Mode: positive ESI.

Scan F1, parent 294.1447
# Vs (above 60% of base peak)
120.0809 [C8H10N+]
# M (5-25%)
205.0974 [C11H13N2O2+ loss of C3H7NO2], 276.1360, 276.0861, 277.1183 [C14H17N2O4+ loss of NH3], 276.1580, 177.1020 [C10H13N2O+], 147.0765 [C5H11N2O3+], 276.1223, 166.0863 [C9H12NO2+], 248.0915 [C13H14NO4+ loss of CH6N2], 201.0664 [C11H9N2O2+ loss of C3H11NO2], 231.1130 [C13H15N2O2+ loss of CH5NO2], 232.0965 [C13H14NO3+ loss of CH6N2O]
Annotation: Likely formula C14H19N3O4 ([M+H]+, ion C14H20N3O4+). Eluted at 440 s.

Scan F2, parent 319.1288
# Vs (above 60% of base peak)
319.1292 [C16H19N2O5+ (precursor)]
# S (25-60%)
301.1193 [C16H17N2O4+ loss of H2O]
# M (5-25%)
301.1563, 273.1244 [C15H17N2O3+ loss of CH2O2]
# W (below 5%)
301.0843, 275.1394 [C15H19N2O3+ loss of CO2], 180.1019 [C10H14NO2+], 275.1025 [C14H15N2O4+ loss of C2H4O], 111.0440 [C6H7O2+], 287.1027 [C15H15N2O4+ loss of CH4O], 291.1341 [C15H19N2O4+ loss of CO], 274.1075 [C15H16NO4+ loss of CH3NO], 259.1078 [C14H15N2O3+ loss of C2H4O2], 258.1490
Annotation: Ion formula probably C16H19N2O5+. Eluted at 448 s.

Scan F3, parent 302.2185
# Vs (above 60% of base peak)
302.2187 [C13H28N5O3+ (precursor)]
# S (25-60%)
185.1651 [C10H21N2O+], 86.0965 [C5H12N+]
# M (5-25%)
72.0809 [C4H10N+], 285.1924 [C13H25N4O3+ loss of NH3], 70.0653 [C4H8N+], 213.1600 [C11H21N2O2+ loss of C2H7N3O], 171.1494 [C9H19N2O+], 189.1236 [C8H17N2O3+], 199.1442 [C10H19N2O2+], 243.1707 [C12H23N2O3+ loss of CH5N3], 112.0871 [C5H10N3+], 102.0914 [C5H12NO+], 242.1863 [C12H24N3O2+ loss of CH4N2O]
Annotation: Likely formula C13H27N5O3 ([M+H]+, ion C13H28N5O3+). Eluted at 456 s.

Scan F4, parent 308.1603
# Vs (above 60% of base peak)
84.0809 [C5H10N+], 120.0809 [C8H10N+], 161.0922 [C6H13N2O3+]
# S (25-60%)
144.0657 [C6H10NO3+], 129.1023 [C6H13N2O+]
# M (5-25%)
290.1014, 291.1340 [C15H19N2O4+ loss of NH3], 291.1708, 180.1021 [C10H14NO2+], 290.1393, 290.1745, 101.1074 [C5H13N2+], 262.1064, 244.0961 [C14H14NO3+ loss of CH8N2O]
Annotation: Likely formula C15H21N3O4 ([M+H]+, ion C15H22N3O4+). Eluted at 463 s.

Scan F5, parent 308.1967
# Vs (above 60% of base peak)
84.0809 [C5H10N+]
# S (25-60%)
129.1023 [C6H13N2O+], 120.0809 [C8H10N+], 161.0921 [C6H13N2O3+]
# M (5-25%)
144.0657 [C6H10NO3+], 291.1704 [C16H23N2O3+ loss of NH3], 290.1007, 180.1020 [C10H14NO2+], 291.1343, 290.1394, 290.1743, 244.0965, 262.1063, 101.1074 [C5H13N2+]
Annotation: Likely formula C16H25N3O3 ([M+H]+, ion C16H26N3O3+). Eluted at 464 s.
Candidates for C16H25N3O3 [M+H]+, with the chance of each: COC(=O)C(Cc1ccccc1)NC(=O)C(N)CCCCN 0.44; 2-[[(2R)-2,6-diaminohexanoyl]amino]-4-phenylbutanoic acid, NCCCCC(N)C(=O)NC(CCc1ccccc1)C(=O)O 0.03; none of these 0.53

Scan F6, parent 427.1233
# Vs (above 60% of base peak)
391.1022 [C19H19O9+ loss of 2 H2O], 409.1159, 363.1060, 345.0960
# S (25-60%)
409.1559, 317.1018 [C17H17O6+], 381.1186 [C18H21O9+ loss of CH2O2], 373.0919 [C19H17O8+ loss of 3 H2O], 227.1063 [C15H15O2+], 271.0967 [C16H15O4+], 257.0807 [C15H13O4+], 391.1405, 373.1279, 213.0910 [C14H13O2+]
Annotation: Likely formula C19H22O11 ([M+H]+, ion C19H23O11+). Eluted at 479 s.

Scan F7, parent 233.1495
# Vs (above 60% of base peak)
146.1176 [C7H16NO2+ loss of C3H5NO2]
# S (25-60%)
173.1285 [C8H17N2O2+ loss of C2H4O2], 86.0964 [C5H12N+]
# M (5-25%)
233.1503 [C10H21N2O4+ (precursor)], 60.0446 [C2H6NO+], 201.1234 [C9H17N2O3+ loss of CH4O], 188.0028, 187.0755
# W (below 5%)
215.0821, 159.0805, 215.1388 [C10H19N2O3+ loss of H2O], 215.1181, 120.0808, 187.1118
Annotation: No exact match. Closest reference: Serylleucine, CC(C)CC(NC(=O)C(N)CO)C(=O)O ([M+H]+ 219.1339), shifted by +14.0157 (+CH2). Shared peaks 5, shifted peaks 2. Formula C10H20N2O4, [M+H]+. The scaffold is a hypothesis. Eluted at 483 s.

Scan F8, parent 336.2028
# Vs (above 60% of base peak)
336.1996 [C16H26N5O3+ (precursor)], 70.0652 [C4H8N+], 319.1772 [C16H23N4O3+ loss of NH3]
# S (25-60%)
318.0969, 318.1349, 112.0869 [C5H10N3+], 290.1010, 318.1712
# M (5-25%)
277.1544 [C15H21N2O3+ loss of CH5N3], 319.1308, 291.1343, 318.1510, 180.1021 [C10H14NO2+], 276.1706 [C15H22N3O2+ loss of CH4N2O]
Annotation: Likely formula C16H25N5O3 ([M+H]+, ion C16H26N5O3+). Likely class: Carboxylic acids and derivatives. Eluted at 484 s.

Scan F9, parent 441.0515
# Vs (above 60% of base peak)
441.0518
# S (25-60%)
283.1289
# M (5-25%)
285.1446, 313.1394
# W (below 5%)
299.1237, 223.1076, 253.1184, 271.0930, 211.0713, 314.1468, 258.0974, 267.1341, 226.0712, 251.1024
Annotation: Unknown. Eluted at 486 s.

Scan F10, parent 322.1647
# Vs (above 60% of base peak)
322.1645 [C17H24NO5+ (precursor)]
# M (5-25%)
138.0550 [C7H8NO2+], 168.0656 [C8H10NO3+], 186.0762 [C8H12NO4+]
# W (below 5%)
126.0551 [C6H8NO2+], 276.1219, 304.1546 [C17H22NO4+ loss of H2O], 144.0657 [C6H10NO3+], 304.0793, 290.1234, 290.1020, 276.1589 [C16H22NO3+ loss of CH2O2], 305.1125, 258.1120 [C15H16NO3+ loss of C2H8O2]
Annotation: Composition C17H24NO5+; not identified further. Eluted at 503 s.

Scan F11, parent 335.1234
# Vs (above 60% of base peak)
335.1240 [C16H19N2O6+ (precursor)]
# M (5-25%)
317.1133 [C16H17N2O5+ loss of H2O], 275.1034 [C14H15N2O4+ loss of C2H4O2], 303.1336, 289.1069, 317.1510, 271.0940, 303.0981 [C15H15N2O5+ loss of CH4O], 187.1122 [C13H15O+], 243.1016 [C15H15O3+ loss of CH4N2O3], 289.1199, 215.1069 [C14H15O2+], 229.0864 [C14H13O3+], 227.1071 [C15H15O2+]
Annotation: Formula only (level 4): ion C16H19N2O6+; adduct uncertain. Eluted at 517 s.

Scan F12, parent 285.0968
# Vs (above 60% of base peak)
239.0916 [C12H15O5+ loss of CH2O2], 285.0961 [C13H17O7+ (precursor)]
# S (25-60%)
221.0811 [C12H13O4+ loss of CH2O2 + H2O], 267.0866 [C13H15O6+ loss of H2O], 193.0858 [C11H13O3+ loss of C2H4O4], 165.0545 [C9H9O3+], 179.0704 [C10H11O3+], 175.0752 [C11H11O2+]
# M (5-25%)
207.0658 [C11H11O4+ loss of C2H6O3], 268.9789, 249.0762 [C13H13O5+ loss of 2 H2O], 203.0707 [C12H11O3+ loss of CH6O4], 268.1179, 221.1175
Annotation: Likely formula C13H16O7 ([M+H]+, ion C13H17O7+). Eluted at 528 s.

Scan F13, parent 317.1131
# Vs (above 60% of base peak)
299.1029 [C16H15N2O4+ loss of H2O], 317.1143 [C16H17N2O5+ (precursor)]
# W (below 5%)
243.1021 [C15H15O3+ loss of CH2N2O2], 225.0912, 285.1454, 299.0710, 193.0865, 271.1332, 177.0914, 281.1030, 179.0707, 161.0963, 163.0756, 271.0964
Annotation: Ion formula probably C16H17N2O5+. Eluted at 532 s.

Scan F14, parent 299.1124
# Vs (above 60% of base peak)
281.1013 [C14H17O6+ loss of H2O], 235.0968 [C13H15O4+ loss of CH2O2 + H2O], 263.0916 [C14H15O5+ loss of 2 H2O], 253.1068 [C13H17O5+ loss of CH2O2], 299.1113 [C14H19O7+ (precursor)]
# S (25-60%)
221.0811 [C12H13O4+ loss of C2H6O3], 207.1021 [C12H15O3+ loss of C2H4O4], 189.0909 [C12H13O2+], 193.0860 [C11H13O3+], 217.0860 [C13H13O3+ loss of CH6O4], 175.0757 [C11H11O2+], 165.0910 [C10H13O2+], 282.0976, 179.0705 [C10H11O3+]
Annotation: Likely formula C14H18O7 ([M+H]+, ion C14H19O7+). Eluted at 546 s.

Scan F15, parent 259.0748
# Vs (above 60% of base peak)
142.0323 [C6H8NOS+]
# S (25-60%)
170.0271 [C7H8NO2S+ loss of C3H7NO2]
# M (5-25%)
259.0747 [C10H15N2O4S+ (precursor)], 227.0483 [C9H11N2O3S+ loss of CH4O], 199.0527 [C8H11N2O2S+ loss of C2H4O2]
# W (below 5%)
114.0374 [C5H8NS+], 111.0440, 129.0546, 213.0907, 147.0652, 241.0643, 163.0755, 181.0858, 177.0911
Annotation: Likely formula C10H14N2O4S ([M+H]+, ion C10H15N2O4S+). Eluted at 554 s.

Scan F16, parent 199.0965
# Vs (above 60% of base peak)
135.0805 [C9H11O+ loss of CH2O2 + H2O], 163.0754 [C10H11O2+ loss of 2 H2O], 199.0965 [C10H15O4+ (precursor)]
# S (25-60%)
153.0911 [C9H13O2+ loss of CH2O2], 93.0700 [C7H9+], 181.0860 [C10H13O3+ loss of H2O], 69.0700, 111.1169 [C8H15+ loss of C2O4]
# M (5-25%)
139.0755 [C8H11O2+ loss of C2H4O2], 117.0699, 107.0856 [C8H11+ loss of C2H4O4], 121.0649 [C8H9O+ loss of C2H6O3], 111.0805 [C7H11O+ loss of C3H4O3], 83.0856 [C6H11+]
Annotation: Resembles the [M+H]+ spectrum of Hydroxyphenyllactic acid (O=C(O)C(O)Cc1ccc(O)cc1, m/z 183.0652); the precursor differs by +CH4. 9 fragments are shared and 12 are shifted. That gives C10H14O4 ([M+H]+). The link is tentative. Eluted at 576 s.

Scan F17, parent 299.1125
# Vs (above 60% of base peak)
281.1021 [C14H17O6+ loss of H2O], 235.0968 [C13H15O4+ loss of CH2O2 + H2O], 263.0914 [C14H15O5+ loss of 2 H2O], 299.1086, 193.0858 [C11H13O3+]
# S (25-60%)
221.0811 [C12H13O4+ loss of C2H6O3], 253.1072 [C13H17O5+ loss of CH2O2], 175.0754 [C11H11O2+], 217.0860 [C13H13O3+ loss of CH6O4], 207.1018 [C12H15O3+ loss of C2H4O4], 203.0698 [C12H11O3+ loss of C2H8O4], 189.0907 [C12H13O2+], 191.1069 [C12H15O2+], 161.0964 [C11H13O+]
Annotation: Likely formula C14H18O7 ([M+H]+, ion C14H19O7+). Eluted at 576 s.

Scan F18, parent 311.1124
# Vs (above 60% of base peak)
293.1020 [C15H17O6+ loss of H2O], 247.0970 [C14H15O4+ loss of CH2O2 + H2O], 311.1107 [C15H19O7+ (precursor)], 219.1019 [C13H15O3+ loss of C2H4O4], 265.1073 [C14H17O5+ loss of CH2O2], 294.1341, 293.1526, 205.0865 [C12H13O3+]
# S (25-60%)
275.0898, 201.0914 [C13H13O2+], 203.1071 [C13H15O2+], 233.0810 [C13H13O4+ loss of C2H6O3], 229.0864 [C14H13O3+ loss of CH6O4], 248.1281
Annotation: Likely formula C15H18O7 ([M+H]+, ion C15H19O7+). Eluted at 580 s.

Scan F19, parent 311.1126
# Vs (above 60% of base peak)
265.1072 [C14H17O5+ loss of CH2O2], 293.1018 [C15H17O6+ loss of H2O], 247.0963 [C14H15O4+ loss of CH2O2 + H2O], 219.1021 [C13H15O3+ loss of C2H4O4], 205.0863 [C12H13O3+]
# S (25-60%)
293.1160, 203.1070 [C13H15O2+], 233.1288, 294.1339, 275.1270, 275.0913 [C15H15O5+ loss of 2 H2O], 233.0809 [C13H13O4+ loss of C2H6O3], 177.0908 [C11H13O2+], 279.1004
Annotation: Composition C15H19O7+; not identified further. Eluted at 610 s.

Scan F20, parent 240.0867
# Vs (above 60% of base peak)
240.0867 [C11H14NO5+ (precursor)]
# S (25-60%)
208.0605 [C10H10NO4+ loss of CH4O]
# W (below 5%)
180.0656 [C9H10NO3+ loss of C2H4O2], 222.0758 [C11H12NO4+ loss of H2O], 222.1125, 208.0969, 180.1020, 190.0498, 166.0863, 194.0813, 103.0753, 194.1180, 223.0965, 134.0602
Annotation: Likely formula C11H13NO5 ([M+H]+, ion C11H14NO5+). Eluted at 639 s.

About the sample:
Source given for the study: environmental samples
This injection: material: algae extract 5% in marine DOM; extract: PPL solid-phase extraction; method: laboratory 24
Data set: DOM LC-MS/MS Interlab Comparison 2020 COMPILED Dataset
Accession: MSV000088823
